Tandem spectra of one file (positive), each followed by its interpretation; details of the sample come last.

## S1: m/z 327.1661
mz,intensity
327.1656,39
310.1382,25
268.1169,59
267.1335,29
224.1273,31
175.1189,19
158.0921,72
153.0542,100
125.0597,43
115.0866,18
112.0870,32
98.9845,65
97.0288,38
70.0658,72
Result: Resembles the [M+H]+ spectrum of a known compound (NC(=NCCCC(N)C(=O)O)NC(=O)Cc1ccccc1, m/z 293.1608); the precursor differs by +H2O2. (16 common, 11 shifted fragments) So [M+H]+ of C14H22N4O5. The scaffold is a hypothesis. Elutes at 9.2 min.
Assigned peaks: m/z 327.1656 C14H23N4O5+ (precursor); m/z 268.1169 C11H16N4O4+•; m/z 267.1335 C13H19N2O4+ (CH4N2O lost); m/z 224.1273 C10H16N4O2+•; m/z 175.1189 C6H15N4O2+; m/z 158.0921 C6H12N3O2+; m/z 125.0597 C7H9O2+; m/z 115.0866 C5H11N2O+; m/z 112.0870 C5H10N3+; m/z 70.0658 C4H8N+

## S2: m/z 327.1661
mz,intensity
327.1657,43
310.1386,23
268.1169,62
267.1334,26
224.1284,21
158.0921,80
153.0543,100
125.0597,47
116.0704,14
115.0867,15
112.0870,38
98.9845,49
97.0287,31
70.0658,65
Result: Level 3: related to the [M+H]+ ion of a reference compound, NC(=NCCCC(N)C(=O)O)NC(=O)Cc1ccccc1, with +H2O2 (+34.0055 Da). (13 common, 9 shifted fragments) Ion C14H23N4O5+, neutral C14H22N4O5. The link is tentative. Elutes at 9.3 min.
Assigned peaks: m/z 327.1657 C14H23N4O5+ (precursor); m/z 268.1169 C11H16N4O4+•; m/z 267.1334 C13H19N2O4+ (CH4N2O lost); m/z 224.1284 C12H18NO3+; m/z 158.0921 C6H12N3O2+; m/z 125.0597 C7H9O2+; m/z 116.0704 C5H10NO2+; m/z 115.0867 C5H11N2O+; m/z 112.0870 C5H10N3+; m/z 70.0658 C4H8N+

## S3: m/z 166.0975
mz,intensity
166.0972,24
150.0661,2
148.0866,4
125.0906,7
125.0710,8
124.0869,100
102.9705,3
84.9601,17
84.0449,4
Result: C8H12N3O+; most likely C8H11N3O as [M+H]+. No structure assigned. Class: Organonitrogen compounds. Estimated probability 0.98. Elutes at 9.3 min.
Ranked candidates for C8H11N3O [M+H]+: N-(4,6-dimethylpyrimidin-2-yl)acetamide, CC(=O)Nc1nc(C)cc(C)n1 0.05; N-(2,5-dimethylpyrimidin-4-yl)acetamide, CC(=O)Nc1nc(C)ncc1C (in silico) 0.05; not listed 0.90
Assigned peaks: m/z 166.0972 C8H12N3O+ (precursor); m/z 125.0710 C6H9N2O+ (C2H3N lost); m/z 124.0869 C6H10N3+ (C2H2O lost)

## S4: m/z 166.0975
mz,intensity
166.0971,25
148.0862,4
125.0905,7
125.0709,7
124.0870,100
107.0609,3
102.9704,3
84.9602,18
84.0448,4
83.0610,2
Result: C8H12N3O+; most likely C8H11N3O as [M+H]+. No structure assigned. Estimated probability 0.97. Elutes at 9.3 min.
Ranked candidates for C8H11N3O [M+H]+: N-(4,6-dimethylpyrimidin-2-yl)acetamide, CC(=O)Nc1nc(C)cc(C)n1 0.05; N-(2,5-dimethylpyrimidin-4-yl)acetamide, CC(=O)Nc1nc(C)ncc1C (in silico) 0.05; not listed 0.90
Assigned peaks: m/z 166.0971 C8H12N3O+ (precursor); m/z 125.0709 C6H9N2O+ (C2H3N lost); m/z 124.0870 C6H10N3+ (C2H2O lost)

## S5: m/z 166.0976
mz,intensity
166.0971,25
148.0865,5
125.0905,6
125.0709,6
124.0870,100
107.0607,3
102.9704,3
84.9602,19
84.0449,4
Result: C8H12N3O+; most likely C8H11N3O as [M+H]+. No structure assigned. Estimated probability 0.97. Elutes at 9.3 min.
Ranked candidates for C8H11N3O [M+H]+: N-(4,6-dimethylpyrimidin-2-yl)acetamide, CC(=O)Nc1nc(C)cc(C)n1 0.05; N-(2,5-dimethylpyrimidin-4-yl)acetamide, CC(=O)Nc1nc(C)ncc1C (in silico) 0.05; not listed 0.90
Assigned peaks: m/z 166.0971 C8H12N3O+ (precursor); m/z 148.0865 C8H10N3+ (H2O lost); m/z 125.0709 C6H9N2O+ (C2H3N lost); m/z 124.0870 C6H10N3+ (C2H2O lost)

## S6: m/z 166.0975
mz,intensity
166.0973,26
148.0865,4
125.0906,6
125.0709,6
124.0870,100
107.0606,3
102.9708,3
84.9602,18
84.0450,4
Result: C8H12N3O+; most likely C8H11N3O as [M+H]+. No structure assigned. Class: Organonitrogen compounds. Estimated probability 0.97. Elutes at 9.4 min.
Ranked candidates for C8H11N3O [M+H]+: N-(4,6-dimethylpyrimidin-2-yl)acetamide, CC(=O)Nc1nc(C)cc(C)n1 0.05; N-(2,5-dimethylpyrimidin-4-yl)acetamide, CC(=O)Nc1nc(C)ncc1C (in silico) 0.05; not listed 0.90
Assigned peaks: m/z 166.0973 C8H12N3O+ (precursor); m/z 148.0865 C8H10N3+ (H2O lost); m/z 125.0709 C6H9N2O+ (C2H3N lost); m/z 124.0870 C6H10N3+ (C2H2O lost)

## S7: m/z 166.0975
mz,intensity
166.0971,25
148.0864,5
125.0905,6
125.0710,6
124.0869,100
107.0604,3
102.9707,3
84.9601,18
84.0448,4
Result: C8H12N3O+; most likely C8H11N3O as [M+H]+. No structure assigned. Estimated probability 0.97. Elutes at 9.4 min.
Ranked candidates for C8H11N3O [M+H]+: N-(4,6-dimethylpyrimidin-2-yl)acetamide, CC(=O)Nc1nc(C)cc(C)n1 0.05; N-(2,5-dimethylpyrimidin-4-yl)acetamide, CC(=O)Nc1nc(C)ncc1C (in silico) 0.05; not listed 0.90
Assigned peaks: m/z 166.0971 C8H12N3O+ (precursor); m/z 148.0864 C8H10N3+ (H2O lost); m/z 125.0710 C6H9N2O+ (C2H3N lost); m/z 124.0869 C6H10N3+ (C2H2O lost); m/z 84.0448 C4H6NO+ (C4H6N2 lost)

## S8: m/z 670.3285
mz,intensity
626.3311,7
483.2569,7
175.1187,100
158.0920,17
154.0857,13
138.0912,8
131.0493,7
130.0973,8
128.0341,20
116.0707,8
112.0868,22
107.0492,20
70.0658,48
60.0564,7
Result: Level 4: C37H41F2N7O3 | [M+H]+. Elutes at 9.5 min.
Assigned peaks: m/z 175.1187 C6H15N4O2+; m/z 158.0920 C6H12N3O2+; m/z 138.0912 C8H12NO+; m/z 131.0493 C9H7O+; m/z 130.0973 C5H12N3O+; m/z 128.0341 C5H6NO3+; m/z 116.0707 C5H10NO2+; m/z 112.0868 C5H10N3+; m/z 107.0492 C7H7O+; m/z 70.0658 C4H8N+

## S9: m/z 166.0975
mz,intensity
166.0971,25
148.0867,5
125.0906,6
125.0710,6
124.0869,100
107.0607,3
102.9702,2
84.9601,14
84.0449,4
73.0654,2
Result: C8H12N3O+; most likely C8H11N3O as [M+H]+. No structure assigned. Estimated probability 0.97. Elutes at 9.5 min.
Ranked candidates for C8H11N3O [M+H]+: N-(4,6-dimethylpyrimidin-2-yl)acetamide, CC(=O)Nc1nc(C)cc(C)n1 0.05; N-(2,5-dimethylpyrimidin-4-yl)acetamide, CC(=O)Nc1nc(C)ncc1C (in silico) 0.05; not listed 0.90
Assigned peaks: m/z 166.0971 C8H12N3O+ (precursor); m/z 148.0867 C8H10N3+ (H2O lost); m/z 125.0710 C6H9N2O+ (C2H3N lost); m/z 124.0869 C6H10N3+ (C2H2O lost); m/z 84.0449 C4H6NO+ (C4H6N2 lost)

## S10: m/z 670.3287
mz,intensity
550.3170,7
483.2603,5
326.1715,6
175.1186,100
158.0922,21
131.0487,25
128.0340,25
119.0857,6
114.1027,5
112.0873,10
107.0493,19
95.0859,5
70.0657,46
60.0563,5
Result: Best formula C37H41F2N7O3 as [M+H]+; not identified further. Elutes at 9.5 min.
Assigned peaks: m/z 550.3170 C34H40N5O2+; m/z 483.2603 C32H33F2N2+; m/z 326.1715 C21H22F2N+; m/z 175.1186 C6H15N4O2+; m/z 158.0922 C6H12N3O2+; m/z 128.0340 C5H6NO3+; m/z 119.0857 C9H11+; m/z 114.1027 C5H12N3+; m/z 112.0873 C5H10N3+; m/z 107.0493 C7H7O+; m/z 95.0859 C7H11+; m/z 70.0657 C4H8N+

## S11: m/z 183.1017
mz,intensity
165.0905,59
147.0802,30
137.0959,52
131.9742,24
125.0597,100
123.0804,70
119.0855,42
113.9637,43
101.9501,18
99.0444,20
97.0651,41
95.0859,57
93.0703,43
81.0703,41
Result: Composition C10H15O3+; not identified further. Estimated probability 1.00. Elutes at 9.5 min.
Assigned peaks: m/z 165.0905 C10H13O2+ (H2O lost); m/z 147.0802 C10H11O+ (2 H2O lost); m/z 137.0959 C9H13O+ (CH2O2 lost); m/z 125.0597 C7H9O2+ (C3H6O lost); m/z 123.0804 C8H11O+ (C2H4O2 lost); m/z 119.0855 C9H11+ (CH2O2 + H2O lost); m/z 99.0444 C5H7O2+ (C5H8O lost); m/z 97.0651 C6H9O+ (C4H6O2 lost); m/z 95.0859 C7H11+ (C3H4O3 lost); m/z 93.0703 C7H9+ (C3H6O3 lost); m/z 81.0703 C6H9+

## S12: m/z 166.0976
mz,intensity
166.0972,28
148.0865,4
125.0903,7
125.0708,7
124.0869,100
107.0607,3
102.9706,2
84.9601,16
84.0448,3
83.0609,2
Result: C8H12N3O+; most likely C8H11N3O as [M+H]+. No structure assigned. Estimated probability 0.98. Elutes at 9.5 min.
Ranked candidates for C8H11N3O [M+H]+: N-(4,6-dimethylpyrimidin-2-yl)acetamide, CC(=O)Nc1nc(C)cc(C)n1 0.05; N-(2,5-dimethylpyrimidin-4-yl)acetamide, CC(=O)Nc1nc(C)ncc1C (in silico) 0.05; not listed 0.90
Assigned peaks: m/z 166.0972 C8H12N3O+ (precursor); m/z 148.0865 C8H10N3+ (H2O lost); m/z 125.0708 C6H9N2O+ (C2H3N lost); m/z 124.0869 C6H10N3+ (C2H2O lost)

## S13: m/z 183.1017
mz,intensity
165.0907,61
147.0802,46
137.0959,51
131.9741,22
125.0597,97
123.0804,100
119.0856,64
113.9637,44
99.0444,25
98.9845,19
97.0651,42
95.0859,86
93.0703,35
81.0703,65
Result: Composition C10H15O3+; not identified further. Estimated probability 1.00. Elutes at 9.5 min.
Assigned peaks: m/z 165.0907 C10H13O2+ (H2O lost); m/z 147.0802 C10H11O+ (2 H2O lost); m/z 137.0959 C9H13O+ (CH2O2 lost); m/z 125.0597 C7H9O2+ (C3H6O lost); m/z 123.0804 C8H11O+ (C2H4O2 lost); m/z 119.0856 C9H11+ (CH2O2 + H2O lost); m/z 99.0444 C5H7O2+ (C5H8O lost); m/z 97.0651 C6H9O+ (C4H6O2 lost); m/z 95.0859 C7H11+ (C3H4O3 lost); m/z 93.0703 C7H9+ (C3H6O3 lost); m/z 81.0703 C6H9+

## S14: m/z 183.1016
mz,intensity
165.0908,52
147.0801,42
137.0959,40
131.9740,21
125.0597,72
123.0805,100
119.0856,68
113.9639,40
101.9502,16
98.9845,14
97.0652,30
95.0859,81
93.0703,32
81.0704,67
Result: Composition C10H15O3+; not identified further. Estimated probability 1.00. Elutes at 9.5 min.
Assigned peaks: m/z 165.0908 C10H13O2+ (H2O lost); m/z 147.0801 C10H11O+ (2 H2O lost); m/z 137.0959 C9H13O+ (CH2O2 lost); m/z 125.0597 C7H9O2+ (C3H6O lost); m/z 123.0805 C8H11O+ (C2H4O2 lost); m/z 119.0856 C9H11+ (CH2O2 + H2O lost); m/z 97.0652 C6H9O+ (C4H6O2 lost); m/z 95.0859 C7H11+ (C3H4O3 lost); m/z 93.0703 C7H9+ (C3H6O3 lost); m/z 81.0704 C6H9+

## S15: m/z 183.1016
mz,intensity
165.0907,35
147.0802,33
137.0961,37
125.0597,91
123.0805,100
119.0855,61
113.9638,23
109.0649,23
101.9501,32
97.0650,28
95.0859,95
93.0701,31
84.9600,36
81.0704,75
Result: Composition C10H15O3+; not identified further. Estimated probability 1.00. Elutes at 9.5 min.
Assigned peaks: m/z 165.0907 C10H13O2+ (H2O lost); m/z 147.0802 C10H11O+ (2 H2O lost); m/z 137.0961 C9H13O+ (CH2O2 lost); m/z 125.0597 C7H9O2+ (C3H6O lost); m/z 123.0805 C8H11O+ (C2H4O2 lost); m/z 119.0855 C9H11+ (CH2O2 + H2O lost); m/z 109.0649 C7H9O+ (C3H6O2 lost); m/z 97.0650 C6H9O+ (C4H6O2 lost); m/z 95.0859 C7H11+ (C3H4O3 lost); m/z 93.0701 C7H9+ (C3H6O3 lost); m/z 81.0704 C6H9+

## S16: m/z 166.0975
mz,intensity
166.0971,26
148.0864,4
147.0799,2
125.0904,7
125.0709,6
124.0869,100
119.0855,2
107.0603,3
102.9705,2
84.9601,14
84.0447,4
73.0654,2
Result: C8H12N3O+; most likely C8H11N3O as [M+H]+. No structure assigned. Estimated probability 0.97. Elutes at 9.6 min.
Ranked candidates for C8H11N3O [M+H]+: N-(4,6-dimethylpyrimidin-2-yl)acetamide, CC(=O)Nc1nc(C)cc(C)n1 0.05; N-(2,5-dimethylpyrimidin-4-yl)acetamide, CC(=O)Nc1nc(C)ncc1C (in silico) 0.05; not listed 0.90
Assigned peaks: m/z 166.0971 C8H12N3O+ (precursor); m/z 148.0864 C8H10N3+ (H2O lost); m/z 125.0709 C6H9N2O+ (C2H3N lost); m/z 124.0869 C6H10N3+ (C2H2O lost); m/z 84.0447 C4H6NO+ (C4H6N2 lost)

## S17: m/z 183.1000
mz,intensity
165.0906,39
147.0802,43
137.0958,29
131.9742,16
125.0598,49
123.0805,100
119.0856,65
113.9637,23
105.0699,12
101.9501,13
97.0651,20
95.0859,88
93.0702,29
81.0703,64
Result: Composition C10H15O3+; not identified further. Estimated probability 1.00. Elutes at 9.6 min.
Assigned peaks: m/z 165.0906 C10H13O2+ (H2O lost); m/z 147.0802 C10H11O+ (2 H2O lost); m/z 137.0958 C9H13O+ (CH2O2 lost); m/z 125.0598 C7H9O2+ (C3H6O lost); m/z 123.0805 C8H11O+ (C2H4O2 lost); m/z 119.0856 C9H11+ (CH2O2 + H2O lost); m/z 105.0699 C8H9+ (C2H6O3 lost); m/z 97.0651 C6H9O+ (C4H6O2 lost); m/z 95.0859 C7H11+ (C3H4O3 lost); m/z 93.0702 C7H9+ (C3H6O3 lost); m/z 81.0703 C6H9+

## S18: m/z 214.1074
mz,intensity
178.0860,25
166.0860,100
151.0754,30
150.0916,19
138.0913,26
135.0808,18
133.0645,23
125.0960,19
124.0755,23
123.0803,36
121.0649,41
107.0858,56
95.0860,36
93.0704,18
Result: C10H16NO4+; most likely C10H15NO4 as [M+H]+. No structure assigned. Estimated probability 0.89. Elutes at 9.6 min.
Ranked candidates: Cantharidin, CC12C(=O)OC(=O)C1(C)C1CCC2O1 as [M+NH4]+ 0.08; CCCC1C(=O)NC2(CO)C(=O)OC12C as [M+H]+ 0.06; not listed 0.86
Assigned peaks: m/z 178.0860 C10H12NO2+ (2 H2O lost); m/z 166.0860 C9H12NO2+ (CH4O2 lost); m/z 151.0754 C9H11O2+ (CH5NO2 lost); m/z 150.0916 C9H12NO+ (CH2O2 + H2O lost); m/z 138.0913 C8H12NO+ (C2H4O3 lost); m/z 135.0808 C9H11O+ (CH5NO3 lost); m/z 133.0645 C9H9O+ (CH7NO3 lost); m/z 125.0960 C8H13O+ (C2H3NO3 lost); m/z 124.0755 C7H10NO+ (C3H6O3 lost); m/z 123.0803 C8H11O+ (C2H5NO3 lost); m/z 121.0649 C8H9O+ (C2H7NO3 lost); m/z 107.0858 C8H11+; m/z 95.0860 C7H11+; m/z 93.0704 C7H9+

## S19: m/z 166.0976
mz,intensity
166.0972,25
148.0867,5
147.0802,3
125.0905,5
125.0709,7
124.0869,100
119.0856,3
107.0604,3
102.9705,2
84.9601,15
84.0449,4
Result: C8H12N3O+; most likely C8H11N3O as [M+H]+. No structure assigned. Class: Organonitrogen compounds. Estimated probability 0.97. Elutes at 9.6 min.
Ranked candidates for C8H11N3O [M+H]+: N-(4,6-dimethylpyrimidin-2-yl)acetamide, CC(=O)Nc1nc(C)cc(C)n1 0.05; N-(2,5-dimethylpyrimidin-4-yl)acetamide, CC(=O)Nc1nc(C)ncc1C (in silico) 0.05; not listed 0.90
Assigned peaks: m/z 166.0972 C8H12N3O+ (precursor); m/z 148.0867 C8H10N3+ (H2O lost); m/z 125.0709 C6H9N2O+ (C2H3N lost); m/z 124.0869 C6H10N3+ (C2H2O lost)

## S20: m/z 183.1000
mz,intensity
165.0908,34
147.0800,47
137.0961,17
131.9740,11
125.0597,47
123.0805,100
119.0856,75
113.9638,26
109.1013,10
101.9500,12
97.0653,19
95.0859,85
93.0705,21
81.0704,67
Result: Composition C10H15O3+; not identified further. Estimated probability 1.00. Elutes at 9.6 min.
Assigned peaks: m/z 165.0908 C10H13O2+ (H2O lost); m/z 147.0800 C10H11O+ (2 H2O lost); m/z 137.0961 C9H13O+ (CH2O2 lost); m/z 125.0597 C7H9O2+ (C3H6O lost); m/z 123.0805 C8H11O+ (C2H4O2 lost); m/z 119.0856 C9H11+ (CH2O2 + H2O lost); m/z 109.1013 C8H13+ (C2H2O3 lost); m/z 97.0653 C6H9O+ (C4H6O2 lost); m/z 95.0859 C7H11+ (C3H4O3 lost); m/z 93.0705 C7H9+ (C3H6O3 lost); m/z 81.0704 C6H9+

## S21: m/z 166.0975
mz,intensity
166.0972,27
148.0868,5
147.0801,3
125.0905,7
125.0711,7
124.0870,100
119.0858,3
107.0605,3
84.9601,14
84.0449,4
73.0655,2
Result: C8H12N3O+; most likely C8H11N3O as [M+H]+. No structure assigned. Class: Organonitrogen compounds. Estimated probability 0.97. Elutes at 9.6 min.
Ranked candidates for C8H11N3O [M+H]+: N-(4,6-dimethylpyrimidin-2-yl)acetamide, CC(=O)Nc1nc(C)cc(C)n1 0.05; N-(2,5-dimethylpyrimidin-4-yl)acetamide, CC(=O)Nc1nc(C)ncc1C (in silico) 0.05; not listed 0.90
Assigned peaks: m/z 166.0972 C8H12N3O+ (precursor); m/z 148.0868 C8H10N3+ (H2O lost); m/z 125.0711 C6H9N2O+ (C2H3N lost); m/z 124.0870 C6H10N3+ (C2H2O lost)

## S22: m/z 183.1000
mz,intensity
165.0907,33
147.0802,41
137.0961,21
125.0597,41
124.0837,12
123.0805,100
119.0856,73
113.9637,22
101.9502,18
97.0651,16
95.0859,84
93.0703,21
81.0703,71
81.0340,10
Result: Composition C10H15O3+; not identified further. Estimated probability 1.00. Elutes at 9.6 min.
Assigned peaks: m/z 165.0907 C10H13O2+ (H2O lost); m/z 147.0802 C10H11O+ (2 H2O lost); m/z 137.0961 C9H13O+ (CH2O2 lost); m/z 125.0597 C7H9O2+ (C3H6O lost); m/z 123.0805 C8H11O+ (C2H4O2 lost); m/z 119.0856 C9H11+ (CH2O2 + H2O lost); m/z 97.0651 C6H9O+ (C4H6O2 lost); m/z 95.0859 C7H11+ (C3H4O3 lost); m/z 93.0703 C7H9+ (C3H6O3 lost); m/z 81.0703 C6H9+; m/z 81.0340 C5H5O+

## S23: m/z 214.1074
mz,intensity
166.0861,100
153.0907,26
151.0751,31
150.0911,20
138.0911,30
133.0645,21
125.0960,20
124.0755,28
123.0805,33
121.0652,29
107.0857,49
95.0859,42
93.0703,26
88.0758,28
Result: C10H16NO4+; most likely C10H15NO4 as [M+H]+. No structure assigned. Estimated probability 0.89. Elutes at 9.6 min.
Ranked candidates: Cantharidin, CC12C(=O)OC(=O)C1(C)C1CCC2O1 as [M+NH4]+ 0.08; CCCC1C(=O)NC2(CO)C(=O)OC12C as [M+H]+ 0.06; not listed 0.86
Assigned peaks: m/z 166.0861 C9H12NO2+ (CH4O2 lost); m/z 153.0907 C9H13O2+ (CH3NO2 lost); m/z 151.0751 C9H11O2+ (CH5NO2 lost); m/z 150.0911 C9H12NO+ (CH2O2 + H2O lost); m/z 138.0911 C8H12NO+ (C2H4O3 lost); m/z 133.0645 C9H9O+ (CH7NO3 lost); m/z 125.0960 C8H13O+ (C2H3NO3 lost); m/z 124.0755 C7H10NO+ (C3H6O3 lost); m/z 123.0805 C8H11O+ (C2H5NO3 lost); m/z 121.0652 C8H9O+ (C2H7NO3 lost); m/z 107.0857 C8H11+; m/z 95.0859 C7H11+; m/z 93.0703 C7H9+; m/z 88.0758 C4H10NO+

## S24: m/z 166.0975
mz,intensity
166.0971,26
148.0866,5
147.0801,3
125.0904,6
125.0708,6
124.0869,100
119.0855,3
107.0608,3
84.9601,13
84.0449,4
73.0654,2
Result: C8H12N3O+; most likely C8H11N3O as [M+H]+. No structure assigned. Estimated probability 0.97. Elutes at 9.6 min.
Ranked candidates for C8H11N3O [M+H]+: N-(4,6-dimethylpyrimidin-2-yl)acetamide, CC(=O)Nc1nc(C)cc(C)n1 0.05; N-(2,5-dimethylpyrimidin-4-yl)acetamide, CC(=O)Nc1nc(C)ncc1C (in silico) 0.05; not listed 0.90
Assigned peaks: m/z 166.0971 C8H12N3O+ (precursor); m/z 148.0866 C8H10N3+ (H2O lost); m/z 125.0708 C6H9N2O+ (C2H3N lost); m/z 124.0869 C6H10N3+ (C2H2O lost)

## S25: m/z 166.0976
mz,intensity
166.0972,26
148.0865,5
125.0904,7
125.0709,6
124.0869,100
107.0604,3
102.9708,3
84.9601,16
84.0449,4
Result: C8H12N3O+; most likely C8H11N3O as [M+H]+. No structure assigned. Class: Organonitrogen compounds. Estimated probability 0.97. Elutes at 9.6 min.
Ranked candidates for C8H11N3O [M+H]+: N-(4,6-dimethylpyrimidin-2-yl)acetamide, CC(=O)Nc1nc(C)cc(C)n1 0.05; N-(2,5-dimethylpyrimidin-4-yl)acetamide, CC(=O)Nc1nc(C)ncc1C (in silico) 0.05; not listed 0.90
Assigned peaks: m/z 166.0972 C8H12N3O+ (precursor); m/z 148.0865 C8H10N3+ (H2O lost); m/z 125.0709 C6H9N2O+ (C2H3N lost); m/z 124.0869 C6H10N3+ (C2H2O lost)

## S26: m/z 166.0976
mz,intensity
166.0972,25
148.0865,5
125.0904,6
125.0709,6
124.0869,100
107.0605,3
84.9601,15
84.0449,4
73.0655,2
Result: C8H12N3O+; most likely C8H11N3O as [M+H]+. No structure assigned. Estimated probability 0.97. Elutes at 9.7 min.
Ranked candidates for C8H11N3O [M+H]+: N-(4,6-dimethylpyrimidin-2-yl)acetamide, CC(=O)Nc1nc(C)cc(C)n1 0.05; N-(2,5-dimethylpyrimidin-4-yl)acetamide, CC(=O)Nc1nc(C)ncc1C (in silico) 0.05; not listed 0.90
Assigned peaks: m/z 166.0972 C8H12N3O+ (precursor); m/z 148.0865 C8H10N3+ (H2O lost); m/z 125.0709 C6H9N2O+ (C2H3N lost); m/z 124.0869 C6H10N3+ (C2H2O lost)

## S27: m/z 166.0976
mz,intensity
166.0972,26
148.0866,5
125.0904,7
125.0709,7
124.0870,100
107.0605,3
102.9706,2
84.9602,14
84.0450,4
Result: C8H12N3O+; most likely C8H11N3O as [M+H]+. No structure assigned. Class: Organonitrogen compounds. Estimated probability 0.98. Elutes at 9.7 min.
Ranked candidates for C8H11N3O [M+H]+: N-(4,6-dimethylpyrimidin-2-yl)acetamide, CC(=O)Nc1nc(C)cc(C)n1 0.05; N-(2,5-dimethylpyrimidin-4-yl)acetamide, CC(=O)Nc1nc(C)ncc1C (in silico) 0.05; not listed 0.90
Assigned peaks: m/z 166.0972 C8H12N3O+ (precursor); m/z 148.0866 C8H10N3+ (H2O lost); m/z 125.0709 C6H9N2O+ (C2H3N lost); m/z 124.0870 C6H10N3+ (C2H2O lost); m/z 84.0450 C4H6NO+ (C4H6N2 lost)

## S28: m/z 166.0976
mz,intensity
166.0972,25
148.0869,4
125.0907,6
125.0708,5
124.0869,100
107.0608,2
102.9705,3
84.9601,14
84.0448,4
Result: C8H12N3O+; most likely C8H11N3O as [M+H]+. No structure assigned. Estimated probability 0.98. Elutes at 9.7 min.
Ranked candidates for C8H11N3O [M+H]+: N-(4,6-dimethylpyrimidin-2-yl)acetamide, CC(=O)Nc1nc(C)cc(C)n1 0.05; N-(2,5-dimethylpyrimidin-4-yl)acetamide, CC(=O)Nc1nc(C)ncc1C (in silico) 0.05; not listed 0.90
Assigned peaks: m/z 166.0972 C8H12N3O+ (precursor); m/z 148.0869 C8H10N3+ (H2O lost); m/z 125.0708 C6H9N2O+ (C2H3N lost); m/z 124.0869 C6H10N3+ (C2H2O lost)

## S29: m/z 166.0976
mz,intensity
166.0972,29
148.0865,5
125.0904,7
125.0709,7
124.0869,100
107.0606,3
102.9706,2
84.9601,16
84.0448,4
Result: C8H12N3O+; most likely C8H11N3O as [M+H]+. No structure assigned. Estimated probability 0.98. Elutes at 9.7 min.
Ranked candidates for C8H11N3O [M+H]+: N-(4,6-dimethylpyrimidin-2-yl)acetamide, CC(=O)Nc1nc(C)cc(C)n1 0.05; N-(2,5-dimethylpyrimidin-4-yl)acetamide, CC(=O)Nc1nc(C)ncc1C (in silico) 0.05; not listed 0.90
Assigned peaks: m/z 166.0972 C8H12N3O+ (precursor); m/z 148.0865 C8H10N3+ (H2O lost); m/z 125.0709 C6H9N2O+ (C2H3N lost); m/z 124.0869 C6H10N3+ (C2H2O lost)

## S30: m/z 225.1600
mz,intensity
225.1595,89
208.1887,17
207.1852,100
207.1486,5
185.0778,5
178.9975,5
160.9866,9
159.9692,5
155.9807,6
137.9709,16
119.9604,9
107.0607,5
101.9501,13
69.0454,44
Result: No confident match or formula. Elutes at 9.8 min.

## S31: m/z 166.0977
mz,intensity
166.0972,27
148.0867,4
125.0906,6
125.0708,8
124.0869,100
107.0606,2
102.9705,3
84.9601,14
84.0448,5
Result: C8H12N3O+; most likely C8H11N3O as [M+H]+. No structure assigned. Estimated probability 0.98. Elutes at 9.8 min.
Ranked candidates for C8H11N3O [M+H]+: N-(4,6-dimethylpyrimidin-2-yl)acetamide, CC(=O)Nc1nc(C)cc(C)n1 0.05; N-(2,5-dimethylpyrimidin-4-yl)acetamide, CC(=O)Nc1nc(C)ncc1C (in silico) 0.05; not listed 0.90
Assigned peaks: m/z 166.0972 C8H12N3O+ (precursor); m/z 148.0867 C8H10N3+ (H2O lost); m/z 125.0708 C6H9N2O+ (C2H3N lost); m/z 124.0869 C6H10N3+ (C2H2O lost); m/z 84.0448 C4H6NO+ (C4H6N2 lost)

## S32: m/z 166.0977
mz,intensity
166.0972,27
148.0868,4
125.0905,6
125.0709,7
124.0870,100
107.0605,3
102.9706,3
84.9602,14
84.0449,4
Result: C8H12N3O+; most likely C8H11N3O as [M+H]+. No structure assigned. Class: Organonitrogen compounds. Estimated probability 0.98. Elutes at 9.8 min.
Ranked candidates for C8H11N3O [M+H]+: N-(4,6-dimethylpyrimidin-2-yl)acetamide, CC(=O)Nc1nc(C)cc(C)n1 0.05; N-(2,5-dimethylpyrimidin-4-yl)acetamide, CC(=O)Nc1nc(C)ncc1C (in silico) 0.05; not listed 0.90
Assigned peaks: m/z 166.0972 C8H12N3O+ (precursor); m/z 148.0868 C8H10N3+ (H2O lost); m/z 125.0709 C6H9N2O+ (C2H3N lost); m/z 124.0870 C6H10N3+ (C2H2O lost); m/z 84.0449 C4H6NO+ (C4H6N2 lost)

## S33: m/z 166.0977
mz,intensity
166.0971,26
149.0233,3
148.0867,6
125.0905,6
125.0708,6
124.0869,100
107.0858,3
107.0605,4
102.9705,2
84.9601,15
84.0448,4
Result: C8H12N3O+; most likely C8H11N3O as [M+H]+. No structure assigned. Estimated probability 0.97. Elutes at 9.8 min.
Ranked candidates for C8H11N3O [M+H]+: N-(4,6-dimethylpyrimidin-2-yl)acetamide, CC(=O)Nc1nc(C)cc(C)n1 0.05; N-(2,5-dimethylpyrimidin-4-yl)acetamide, CC(=O)Nc1nc(C)ncc1C (in silico) 0.05; not listed 0.90
Assigned peaks: m/z 166.0971 C8H12N3O+ (precursor); m/z 148.0867 C8H10N3+ (H2O lost); m/z 125.0708 C6H9N2O+ (C2H3N lost); m/z 124.0869 C6H10N3+ (C2H2O lost)

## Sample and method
Acquired on: Q Exactive
Preparation in this study: Purified compounds analysed on a Q Exactive mass spectrometer.
Sample metadata: method: Q Exactive; run type: standard
Title: Theonella swinhoei standards
Accession: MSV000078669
